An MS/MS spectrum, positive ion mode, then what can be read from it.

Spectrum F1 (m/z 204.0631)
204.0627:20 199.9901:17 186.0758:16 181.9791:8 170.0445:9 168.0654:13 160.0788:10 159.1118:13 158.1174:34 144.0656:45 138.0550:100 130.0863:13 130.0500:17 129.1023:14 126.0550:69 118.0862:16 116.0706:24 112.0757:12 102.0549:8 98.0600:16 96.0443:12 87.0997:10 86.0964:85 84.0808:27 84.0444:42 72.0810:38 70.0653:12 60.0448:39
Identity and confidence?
Composition C9H11NNaO3+; not identified further. Another ion of the same compound would help confirm this. (p = 0.91). Retention time: 0.4 min.
Peak assignments: 60.0448: C2H6NO+ (C7H5NaO2 lost); 70.0653: C4H8N+ (C5H3NaO3 lost); 84.0444: C4H6NO+ (C5H5NaO2 lost); 84.0808: C5H10N+ (C4HNaO3 lost); 96.0443: C5H6NO+ (C4H5NaO2 lost); 98.0600: C5H8NO+ (C4H3NaO2 lost); 102.0549: C4H8NO2+ (C5H3NaO lost); 112.0757: C6H10NO+ (C3HNaO2 lost); 116.0706: C5H10NO2+ (C4HNaO lost); 126.0550: C6H8NO2+ (C3H3NaO lost); 130.0500: C5H8NO3+ (C4H3Na lost); 138.0550: C7H8NO2+ (C2H3NaO lost); 144.0656: C6H10NO3+ (C3HNa lost); 168.0654: C8H10NO3+ (CHNa lost); 204.0627: precursor

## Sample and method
Species: Mus musculus
MS platform: Q-Exactive
Preparation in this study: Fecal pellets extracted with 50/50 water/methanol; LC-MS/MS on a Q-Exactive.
Latitude and longitude as deposited: 32.84 N, 117.26 W
Setting: In chamber
Genotype: LDLR knockout
Material: feces
Medium: high-fat diet
Treatment: intermittent hypoxia (IHH)
Cage: 9
Dose: 4 weeks
Extract: 50/50 water/methanol
Time: collection 6
Title: Mouse Fecal Metabolites
